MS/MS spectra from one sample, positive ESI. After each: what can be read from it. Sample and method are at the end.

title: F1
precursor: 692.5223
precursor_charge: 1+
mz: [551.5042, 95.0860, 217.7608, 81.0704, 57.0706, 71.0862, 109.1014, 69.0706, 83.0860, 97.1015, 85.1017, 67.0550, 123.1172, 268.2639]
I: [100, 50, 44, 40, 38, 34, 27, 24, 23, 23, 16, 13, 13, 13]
label: ["C35H67O4+", "C7H11+", null, "C6H9+", "C4H9+", "C5H11+", "C8H13+", "C5H9+", "C6H11+", "C7H13+", "C6H13+", "C5H7+", "C9H15+", "C17H34NO+"]
Annotation: PE 32:0, C37H74NO8P, [M+H]+; phosphatidylethanolamine by its class-specific fragments. Sum composition; the individual chains are not resolved. Observed at 6.3 min.

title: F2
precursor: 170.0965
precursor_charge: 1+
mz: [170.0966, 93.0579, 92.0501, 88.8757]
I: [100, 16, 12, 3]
label: ["C12H12N+ precursor", "C6H7N+•", "C6H6N+ loss of C6H6", null]
Annotation: The ion is C12H12N+. Estimated probability 1.00. Observed at 7.0 min.

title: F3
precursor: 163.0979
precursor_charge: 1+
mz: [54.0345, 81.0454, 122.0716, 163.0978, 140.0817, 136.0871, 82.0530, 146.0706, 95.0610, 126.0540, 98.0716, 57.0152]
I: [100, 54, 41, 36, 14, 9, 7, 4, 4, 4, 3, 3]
label: ["C3H4N+", "C4H5N2+ loss of C4H6N2", "C6H8N3+ loss of C2H3N", "C8H11N4+ precursor", null, "C7H10N3+ loss of HCN", null, null, null, null, null, null]
Annotation: The ion is C8H11N4+. Estimated probability 1.00. Observed at 7.7 min.

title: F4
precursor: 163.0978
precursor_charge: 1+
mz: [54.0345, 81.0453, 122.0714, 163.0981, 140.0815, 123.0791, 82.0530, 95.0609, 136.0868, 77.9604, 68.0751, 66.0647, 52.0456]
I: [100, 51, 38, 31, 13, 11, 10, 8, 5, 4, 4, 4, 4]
label: ["C3H4N+", "C4H5N2+ loss of C4H6N2", "C6H8N3+ loss of C2H3N", "C8H11N4+ precursor", null, "C6H9N3+•", null, "C5H7N2+ loss of C3H4N2", "C7H10N3+ loss of HCN", null, null, null, null]
Annotation: The ion is C8H11N4+. Estimated probability 1.00. Observed at 7.1 min.

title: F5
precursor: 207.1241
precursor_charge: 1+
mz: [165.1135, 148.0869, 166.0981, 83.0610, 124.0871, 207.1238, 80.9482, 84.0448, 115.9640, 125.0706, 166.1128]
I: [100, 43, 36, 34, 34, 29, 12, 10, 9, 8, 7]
label: ["C8H13N4+ loss of C2H2O", "C8H10N3+ loss of C2H5NO", "C8H12N3O+ loss of C2H3N", "C4H7N2+", "C6H10N3+ loss of C4H5NO", "C10H15N4O+ precursor", null, "C4H6NO+", null, "C6H9N2O+ loss of C4H6N2", null]
Annotation: The ion is C10H15N4O+. Estimated probability 1.00. Observed at 8.1 min.

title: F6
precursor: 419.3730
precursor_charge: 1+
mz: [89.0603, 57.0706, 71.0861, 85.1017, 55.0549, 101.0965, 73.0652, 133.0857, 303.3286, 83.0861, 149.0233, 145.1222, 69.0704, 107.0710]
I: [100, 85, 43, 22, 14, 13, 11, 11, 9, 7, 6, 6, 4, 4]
label: [null, "C4H9+", "C5H11+", "C6H13+", "C4H7+", "C6H13O+", "C4H9O+", null, null, "C6H11+", null, "C8H17O2+", "C5H9+", null]
Annotation: Ion C24H51O5+, likely [M+H]+ of C24H50O5; structure open. Likely class: Organooxygen compounds. Estimated probability 0.94. Observed at 6.4 min.
Possible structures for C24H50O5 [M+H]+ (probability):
  2-[2-[2-(2-hexadecoxyethoxy)ethoxy]ethoxy]ethanol, CCCCCCCCCCCCCCCCOCCOCCOCCOCCO (49%)
  none of these (51%)

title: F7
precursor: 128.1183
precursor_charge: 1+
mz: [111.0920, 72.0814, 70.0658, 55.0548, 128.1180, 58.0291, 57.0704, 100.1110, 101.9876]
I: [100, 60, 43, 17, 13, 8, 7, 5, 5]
label: ["C6H11N2+ loss of NH3", "C4H10N+ loss of C2H4N2", "C4H8N+ loss of C2H6N2", "C4H7+ loss of C2H7N3", "C6H14N3+ precursor", null, "C4H9+ loss of C2H5N3", null, null]
Annotation: Ion C6H14N3+, likely [M+H]+ of C6H13N3; structure open. Estimated probability 0.93. Observed at 8.1 min.

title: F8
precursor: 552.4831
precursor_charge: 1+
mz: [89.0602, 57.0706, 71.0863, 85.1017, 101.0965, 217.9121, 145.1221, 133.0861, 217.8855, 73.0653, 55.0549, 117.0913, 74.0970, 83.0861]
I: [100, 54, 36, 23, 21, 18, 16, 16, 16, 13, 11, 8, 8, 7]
label: [null, "C4H9+", "C5H11+", "C6H13+", "C6H13O+", null, "C8H17O2+", null, null, "C4H9O+", "C4H7+", "C6H13O2+", null, "C6H11+"]
Annotation: Ion C30H66NO7+, likely [M+NH4]+ of C30H62O7; structure open. Likely class: Organooxygen compounds. Estimated probability 0.98. Observed at 6.6 min.
Possible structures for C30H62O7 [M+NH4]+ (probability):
  CCCCCCCCCCCCCCCCCCOCCOCCOCCOCCOCCOCCO (15%)
  CCCCCCCCCCCCCCOCCOCCOCCOCCOCCOCCOCCCC (in silico) (15%)
  none of these (70%)

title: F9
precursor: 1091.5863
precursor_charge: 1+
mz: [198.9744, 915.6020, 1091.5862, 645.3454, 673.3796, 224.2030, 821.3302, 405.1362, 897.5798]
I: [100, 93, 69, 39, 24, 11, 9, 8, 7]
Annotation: No confident match or formula. Observed at 8.2 min.

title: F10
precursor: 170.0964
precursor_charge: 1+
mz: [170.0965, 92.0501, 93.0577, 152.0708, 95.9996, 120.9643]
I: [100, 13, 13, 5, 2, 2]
label: ["C12H12N+ precursor", "C6H6N+ loss of C6H6", "C6H7N+•", null, null, null]
Annotation: The ion is C12H12N+. Estimated probability 1.00. Observed at 6.3 min.

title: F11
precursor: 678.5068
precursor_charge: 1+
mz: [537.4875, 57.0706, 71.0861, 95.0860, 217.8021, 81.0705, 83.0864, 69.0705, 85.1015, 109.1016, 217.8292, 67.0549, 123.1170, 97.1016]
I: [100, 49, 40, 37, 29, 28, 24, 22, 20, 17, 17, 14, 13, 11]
label: ["C34H65O4+", "C4H9+", "C5H11+", "C7H11+", null, "C6H9+", "C6H11+", "C5H9+", "C6H13+", "C8H13+", null, "C5H7+", "C9H15+", "C7H13+"]
Annotation: Level 3: PE 31:0 | C36H72NO8P | [M+H]+. Observed at 8.2 min.

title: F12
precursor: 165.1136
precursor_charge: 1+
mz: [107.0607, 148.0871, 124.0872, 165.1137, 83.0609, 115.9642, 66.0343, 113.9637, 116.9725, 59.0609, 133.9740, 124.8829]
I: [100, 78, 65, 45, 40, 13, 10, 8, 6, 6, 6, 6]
label: ["C6H7N2+ loss of C2H6N2", "C8H10N3+ loss of NH3", "C6H10N3+ loss of C2H3N", "C8H13N4+ precursor", "C4H7N2+ loss of C4H6N2", null, "C4H4N+ loss of C4H9N3", null, null, "C2H7N2+", null, null]
Annotation: The ion is C8H13N4+. Estimated probability 1.00. Observed at 8.2 min.

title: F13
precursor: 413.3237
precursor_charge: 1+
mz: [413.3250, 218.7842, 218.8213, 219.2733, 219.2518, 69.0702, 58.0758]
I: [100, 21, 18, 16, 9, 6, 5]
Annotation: Unknown. Observed at 6.2 min.

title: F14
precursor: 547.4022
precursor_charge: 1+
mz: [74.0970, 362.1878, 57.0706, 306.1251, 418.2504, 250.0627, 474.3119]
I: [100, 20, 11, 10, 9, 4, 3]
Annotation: Not annotated. Observed at 6.3 min.

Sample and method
Listed for the study as a whole: Botrytis cinerea, Bacillus subtilis
Instrument: Q Exactive HF
This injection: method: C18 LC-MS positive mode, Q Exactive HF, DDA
Project: Botrytis-Bacillus - Interaction
Tags: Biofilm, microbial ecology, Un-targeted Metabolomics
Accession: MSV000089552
